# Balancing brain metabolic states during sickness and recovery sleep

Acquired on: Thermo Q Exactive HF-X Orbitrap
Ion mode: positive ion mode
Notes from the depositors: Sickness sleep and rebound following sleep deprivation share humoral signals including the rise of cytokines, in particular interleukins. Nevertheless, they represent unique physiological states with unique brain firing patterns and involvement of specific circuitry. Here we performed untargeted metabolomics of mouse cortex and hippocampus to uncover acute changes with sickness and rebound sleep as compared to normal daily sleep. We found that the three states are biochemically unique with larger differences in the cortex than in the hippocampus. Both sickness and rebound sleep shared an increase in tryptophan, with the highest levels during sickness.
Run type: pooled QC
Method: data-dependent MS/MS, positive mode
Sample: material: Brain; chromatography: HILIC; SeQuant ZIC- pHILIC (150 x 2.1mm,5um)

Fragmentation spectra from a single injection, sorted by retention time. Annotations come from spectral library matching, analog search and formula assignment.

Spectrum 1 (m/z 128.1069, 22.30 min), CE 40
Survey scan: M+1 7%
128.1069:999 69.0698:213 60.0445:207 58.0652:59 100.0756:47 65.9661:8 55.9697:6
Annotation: Composition C7H14NO+; not identified further.
Peak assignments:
128.1069 = C7H14NO+ (precursor)
100.0756 = C5H10NO+ (C2H4 lost)
69.0698 = C5H9+ (C2H5NO lost)
60.0445 = C2H6NO+ (C5H8 lost)
58.0652 = C3H8N+ (C4H6O lost)

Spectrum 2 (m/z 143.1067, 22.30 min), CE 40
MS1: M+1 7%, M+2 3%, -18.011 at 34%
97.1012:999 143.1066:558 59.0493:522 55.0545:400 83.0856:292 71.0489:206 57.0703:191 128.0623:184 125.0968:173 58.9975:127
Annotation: C8H15O2+; most likely C8H14O2 as [M+H]+. No structure assigned.
Peak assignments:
143.1066 = C8H15O2+ (precursor)
125.0968 = C8H13O+ (H2O lost)
97.1012 = C7H13+ (CH2O2 lost)
83.0856 = C6H11+ (C2H4O2 lost)
71.0489 = C4H7O+ (C4H8O lost)
59.0493 = C3H7O+ (C5H8O lost)
57.0703 = C4H9+ (C4H6O2 lost)
55.0545 = C4H7+ (C4H8O2 lost)

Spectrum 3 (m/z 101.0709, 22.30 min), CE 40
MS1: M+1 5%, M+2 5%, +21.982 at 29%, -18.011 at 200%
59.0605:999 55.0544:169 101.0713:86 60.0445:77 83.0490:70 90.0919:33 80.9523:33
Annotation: C4H9N2O+; most likely C4H8N2O as [M+H]+. No structure assigned.
Peak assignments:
101.0713 = C4H9N2O+ (precursor)
60.0445 = C2H6NO+ (C2H3N lost)
59.0605 = C2H7N2+ (C2H2O lost)

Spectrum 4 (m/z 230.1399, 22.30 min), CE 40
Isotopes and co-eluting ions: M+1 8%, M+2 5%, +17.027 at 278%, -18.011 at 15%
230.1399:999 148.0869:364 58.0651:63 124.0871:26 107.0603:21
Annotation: Composition C12H16N5+; not identified further.
Peak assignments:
230.1399 = C12H16N5+ (precursor)
148.0869 = C8H10N3+ (C4H6N2 lost)
124.0871 = C6H10N3+
107.0603 = C6H7N2+
58.0651 = C3H8N+

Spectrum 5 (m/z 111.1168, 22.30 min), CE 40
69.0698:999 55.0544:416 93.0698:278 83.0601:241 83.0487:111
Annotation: Composition C8H15+; not identified further.
Peak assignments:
69.0698 = C5H9+ (C3H6 lost)
55.0544 = C4H7+ (C4H8 lost)

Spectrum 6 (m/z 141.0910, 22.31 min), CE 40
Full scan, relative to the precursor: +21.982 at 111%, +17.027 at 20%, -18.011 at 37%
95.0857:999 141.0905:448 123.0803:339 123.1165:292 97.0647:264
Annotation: C8H13O2+; most likely C8H12O2 as [M+H]+. No structure assigned.
Peak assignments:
141.0905 = C8H13O2+ (precursor)
123.0803 = C8H11O+ (H2O lost)
97.0647 = C6H9O+ (C2H4O lost)
95.0857 = C7H11+ (CH2O2 lost)
Chance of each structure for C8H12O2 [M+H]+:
3,5-dimethylcyclohexane-1,2-dione, CC1CC(=O)C(=O)C(C)C1 (5%)
3-ethyl-2-hydroxy-4-methylcyclopent-2-en-1-one, CCC1=C(O)C(=O)CC1C (4%)
2-octenedial, O=CC=CCCCCC=O (4%)
something else (87%)

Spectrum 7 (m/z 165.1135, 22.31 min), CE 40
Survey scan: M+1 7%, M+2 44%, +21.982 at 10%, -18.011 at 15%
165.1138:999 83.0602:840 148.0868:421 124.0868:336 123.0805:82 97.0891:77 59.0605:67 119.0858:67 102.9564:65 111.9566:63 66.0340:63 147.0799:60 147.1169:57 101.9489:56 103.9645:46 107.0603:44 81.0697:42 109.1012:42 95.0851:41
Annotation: Composition C8H13N4+; not identified further.
Peak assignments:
165.1138 = C8H13N4+ (precursor)
148.0868 = C8H10N3+ (NH3 lost)
124.0868 = C6H10N3+ (C2H3N lost)
107.0603 = C6H7N2+ (C2H6N2 lost)
83.0602 = C4H7N2+ (C4H6N2 lost)
81.0697 = C6H9+ (C2H4N4 lost)
66.0340 = C4H4N+ (C4H9N3 lost)
59.0605 = C2H7N2+

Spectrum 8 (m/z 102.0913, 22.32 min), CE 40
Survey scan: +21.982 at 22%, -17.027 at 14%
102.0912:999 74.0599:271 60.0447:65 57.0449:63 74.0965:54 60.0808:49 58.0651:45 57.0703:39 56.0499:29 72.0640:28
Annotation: Composition C5H12NO+; not identified further. Likely class: Carboxylic acids and derivatives.
Peak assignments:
102.0912 = C5H12NO+ (precursor)
74.0965 = C4H12N+ (CO lost)
74.0599 = C3H8NO+ (C2H4 lost)
60.0808 = C3H10N+ (C2H2O lost)
60.0447 = C2H6NO+ (C3H6 lost)
58.0651 = C3H8N+ (C2H4O lost)
57.0703 = C4H9+ (CH3NO lost)
56.0499 = C3H6N+ (C2H6O lost)

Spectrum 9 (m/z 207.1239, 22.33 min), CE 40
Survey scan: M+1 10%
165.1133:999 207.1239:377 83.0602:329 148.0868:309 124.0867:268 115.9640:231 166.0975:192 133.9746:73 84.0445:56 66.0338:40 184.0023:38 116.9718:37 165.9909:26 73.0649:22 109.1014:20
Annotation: Composition C10H15N4O+; not identified further.
Peak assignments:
207.1239 = C10H15N4O+ (precursor)
166.0975 = C8H12N3O+ (C2H3N lost)
165.1133 = C8H13N4+ (C2H2O lost)
148.0868 = C8H10N3+ (C2H5NO lost)
124.0867 = C6H10N3+ (C4H5NO lost)
84.0445 = C4H6NO+
83.0602 = C4H7N2+

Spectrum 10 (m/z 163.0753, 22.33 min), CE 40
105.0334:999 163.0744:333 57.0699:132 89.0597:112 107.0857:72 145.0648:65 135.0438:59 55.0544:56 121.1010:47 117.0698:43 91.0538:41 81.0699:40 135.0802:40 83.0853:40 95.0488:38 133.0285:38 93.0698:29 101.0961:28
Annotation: Composition C10H11O2+; not identified further.
Peak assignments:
163.0744 = C10H11O2+ (precursor)
145.0648 = C10H9O+ (H2O lost)
135.0802 = C9H11O+ (CO lost)
135.0438 = C8H7O2+ (C2H4 lost)
117.0698 = C9H9+ (CH2O2 lost)
107.0857 = C8H11+ (C2O2 lost)
105.0334 = C7H5O+ (C3H6O lost)
91.0538 = C7H7+ (C3H4O2 lost)
81.0699 = C6H9+ (C4H2O2 lost)
55.0544 = C4H7+
Chance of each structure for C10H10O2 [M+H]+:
Allyl benzoate, C=CCOC(=O)c1ccccc1 (20%)
Benzoylacetone, CC(=O)CC(=O)c1ccccc1 (10%)
cyclopropyl benzoate, O=C(OC1CC1)c1ccccc1 (6%)
something else (64%)

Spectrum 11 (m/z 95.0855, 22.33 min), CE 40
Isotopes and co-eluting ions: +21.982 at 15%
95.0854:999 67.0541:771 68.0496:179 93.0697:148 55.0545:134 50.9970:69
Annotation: Composition C7H11+; not identified further.
Peak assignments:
95.0854 = C7H11+ (precursor)
67.0541 = C5H7+ (C2H4 lost)
55.0545 = C4H7+ (C3H4 lost)

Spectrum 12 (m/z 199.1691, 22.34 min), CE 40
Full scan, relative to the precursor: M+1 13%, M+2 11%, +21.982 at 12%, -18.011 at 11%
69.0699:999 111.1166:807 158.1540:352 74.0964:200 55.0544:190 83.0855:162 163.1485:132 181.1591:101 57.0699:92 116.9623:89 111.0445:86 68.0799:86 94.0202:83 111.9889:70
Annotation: Composition C12H23O2+; not identified further. Possibly formed in the source.
Peak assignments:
181.1591 = C12H21O+ (H2O lost)
163.1485 = C12H19+ (2 H2O lost)
111.1166 = C8H15+ (C4H8O2 lost)
83.0855 = C6H11+
69.0699 = C5H9+
57.0699 = C4H9+
55.0544 = C4H7+

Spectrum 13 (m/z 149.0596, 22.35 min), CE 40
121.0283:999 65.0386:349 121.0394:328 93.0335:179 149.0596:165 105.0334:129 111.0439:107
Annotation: Composition C9H9O2+; not identified further.
Peak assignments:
149.0596 = C9H9O2+ (precursor)
121.0283 = C7H5O2+ (C2H4 lost)
111.0439 = C6H7O2+ (C3H2 lost)
105.0334 = C7H5O+ (C2H4O lost)
93.0335 = C6H5O+ (C3H4O lost)
65.0386 = C5H5+ (C4H4O2 lost)
Chance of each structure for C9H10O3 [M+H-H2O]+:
Ethyl salicylate, CCOC(=O)c1ccccc1O (20%)
2-Ethoxybenzoic acid, CCOc1ccccc1C(=O)O (3%)
something else (77%)

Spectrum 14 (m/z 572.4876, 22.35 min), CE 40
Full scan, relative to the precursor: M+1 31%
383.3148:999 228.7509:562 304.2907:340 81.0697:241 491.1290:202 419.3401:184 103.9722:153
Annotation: Lipid: TG 30:0 (C33H62O6, [M+NH4]+). Sum composition; the individual chains are not resolved.
Peak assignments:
383.3148 = C23H43O4+
81.0697 = C6H9+

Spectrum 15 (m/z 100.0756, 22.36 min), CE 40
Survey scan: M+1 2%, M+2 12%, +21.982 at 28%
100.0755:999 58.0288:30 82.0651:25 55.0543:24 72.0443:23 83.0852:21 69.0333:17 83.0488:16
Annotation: Composition C5H10NO+; not identified further.
Peak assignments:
100.0755 = C5H10NO+ (precursor)
83.0488 = C5H7O+ (NH3 lost)
82.0651 = C5H8N+ (H2O lost)
72.0443 = C3H6NO+ (C2H4 lost)
69.0333 = C4H5O+ (CH5N lost)
58.0288 = C2H4NO+ (C3H6 lost)
55.0543 = C4H7+ (CH3NO lost)

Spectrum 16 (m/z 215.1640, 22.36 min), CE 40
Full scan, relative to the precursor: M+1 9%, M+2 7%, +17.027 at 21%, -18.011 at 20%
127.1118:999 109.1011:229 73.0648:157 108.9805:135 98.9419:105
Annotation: Composition C12H23O3+; not identified further.
Peak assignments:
127.1118 = C8H15O+ (C4H8O2 lost)
109.1011 = C8H13+
73.0648 = C4H9O+

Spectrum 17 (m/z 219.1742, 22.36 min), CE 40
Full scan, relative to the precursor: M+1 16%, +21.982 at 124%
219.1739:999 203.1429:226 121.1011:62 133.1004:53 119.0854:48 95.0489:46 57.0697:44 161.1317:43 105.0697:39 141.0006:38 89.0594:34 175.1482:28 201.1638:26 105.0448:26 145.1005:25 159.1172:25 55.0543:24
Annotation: Composition C15H23O+; not identified further.
Peak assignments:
219.1739 = C15H23O+ (precursor)
203.1429 = C14H19O+ (CH4 lost)
201.1638 = C15H21+ (H2O lost)
175.1482 = C13H19+ (C2H4O lost)
161.1317 = C12H17+ (C3H6O lost)
159.1172 = C12H15+ (C3H8O lost)
145.1005 = C11H13+ (C4H10O lost)
133.1004 = C10H13+ (C5H10O lost)
121.1011 = C9H13+ (C6H10O lost)
119.0854 = C9H11+
105.0697 = C8H9+
95.0489 = C6H7O+
57.0697 = C4H9+
55.0543 = C4H7+

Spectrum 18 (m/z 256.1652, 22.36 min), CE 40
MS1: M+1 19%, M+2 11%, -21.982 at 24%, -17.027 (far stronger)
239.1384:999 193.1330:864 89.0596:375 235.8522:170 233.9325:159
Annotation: Ion formula probably C12H22N3O3+.
Peak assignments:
239.1384 = C12H19N2O3+ (NH3 lost)
193.1330 = C11H17N2O+ (CH5NO2 lost)

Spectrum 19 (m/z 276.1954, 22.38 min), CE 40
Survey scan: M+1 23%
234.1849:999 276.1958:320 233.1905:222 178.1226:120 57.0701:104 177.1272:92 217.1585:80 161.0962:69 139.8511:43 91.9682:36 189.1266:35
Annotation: Composition C17H26NO2+; not identified further.
Peak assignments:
276.1958 = C17H26NO2+ (precursor)
234.1849 = C15H24NO+ (C2H2O lost)
233.1905 = C16H25O+ (HNCO lost)
217.1585 = C15H21O+ (C2H5NO lost)
178.1226 = C11H16NO+ (C6H10O lost)
177.1272 = C12H17O+ (C5H9NO lost)
161.0962 = C11H13O+
57.0701 = C4H9+

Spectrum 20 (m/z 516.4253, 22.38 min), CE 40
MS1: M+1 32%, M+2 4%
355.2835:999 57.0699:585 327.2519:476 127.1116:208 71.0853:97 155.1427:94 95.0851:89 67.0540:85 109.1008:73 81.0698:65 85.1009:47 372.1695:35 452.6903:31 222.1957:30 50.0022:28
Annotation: C29H58NO6+; most likely C29H54O6 as [M+NH4]+. No structure assigned. Likely class: Glycerolipids.
Peak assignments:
355.2835 = C21H39O4+
327.2519 = C19H35O4+
155.1427 = C10H19O+
127.1116 = C8H15O+
109.1008 = C8H13+
95.0851 = C7H11+
85.1009 = C6H13+
81.0698 = C6H9+
71.0853 = C5H11+
67.0540 = C5H7+
57.0699 = C4H9+

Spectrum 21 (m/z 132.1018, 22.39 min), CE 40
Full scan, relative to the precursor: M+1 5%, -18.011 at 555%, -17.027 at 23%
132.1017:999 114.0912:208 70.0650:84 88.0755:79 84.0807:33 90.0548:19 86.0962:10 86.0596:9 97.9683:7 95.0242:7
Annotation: Formula C6H13NO2, ion [M+H]+. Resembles 4-(2-Hydroxyethyl)morpholine (OCCN1CCOCC1) but not peak for peak; possibly an isomer.
Peak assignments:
132.1017 = C6H14NO2+ (precursor)
114.0912 = C6H12NO+ (H2O lost)
88.0755 = C4H10NO+ (C2H4O lost)
86.0962 = C5H12N+ (CH2O2 lost)
84.0807 = C5H10N+ (CH4O2 lost)
70.0650 = C4H8N+ (C2H6O2 lost)

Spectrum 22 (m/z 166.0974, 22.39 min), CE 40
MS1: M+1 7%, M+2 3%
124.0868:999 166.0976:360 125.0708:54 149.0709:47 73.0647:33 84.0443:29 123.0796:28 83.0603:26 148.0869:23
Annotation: Composition C8H12N3O+; not identified further.
Peak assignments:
166.0976 = C8H12N3O+ (precursor)
149.0709 = C8H9N2O+ (NH3 lost)
125.0708 = C6H9N2O+ (C2H3N lost)
124.0868 = C6H10N3+ (C2H2O lost)

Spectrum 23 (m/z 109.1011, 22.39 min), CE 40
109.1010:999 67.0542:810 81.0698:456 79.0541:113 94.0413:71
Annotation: Composition C8H13+; not identified further.
Peak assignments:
109.1010 = C8H13+ (precursor)
81.0698 = C6H9+ (C2H4 lost)
79.0541 = C6H7+ (C2H6 lost)
67.0542 = C5H7+ (C3H6 lost)

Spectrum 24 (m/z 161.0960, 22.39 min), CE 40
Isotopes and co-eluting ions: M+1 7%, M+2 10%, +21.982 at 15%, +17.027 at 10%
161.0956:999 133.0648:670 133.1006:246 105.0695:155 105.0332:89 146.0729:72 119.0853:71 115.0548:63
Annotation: Composition C11H13O+; not identified further. Possibly formed in the source.
Peak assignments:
161.0956 = C11H13O+ (precursor)
146.0729 = C10H10O+•
133.1006 = C10H13+ (CO lost)
133.0648 = C9H9O+ (C2H4 lost)
119.0853 = C9H11+ (C2H2O lost)
115.0548 = C9H7+ (C2H6O lost)
105.0695 = C8H9+ (C3H4O lost)
105.0332 = C7H5O+ (C4H8 lost)

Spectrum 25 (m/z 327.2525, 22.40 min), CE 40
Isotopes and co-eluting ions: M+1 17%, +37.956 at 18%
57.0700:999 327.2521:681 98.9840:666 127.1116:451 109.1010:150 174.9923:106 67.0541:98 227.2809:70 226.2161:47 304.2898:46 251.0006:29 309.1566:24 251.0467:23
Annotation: Composition C19H35O4+; not identified further. Possibly formed in the source.
Peak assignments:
327.2521 = C19H35O4+ (precursor)
127.1116 = C8H15O+
109.1010 = C8H13+
67.0541 = C5H7+
57.0700 = C4H9+
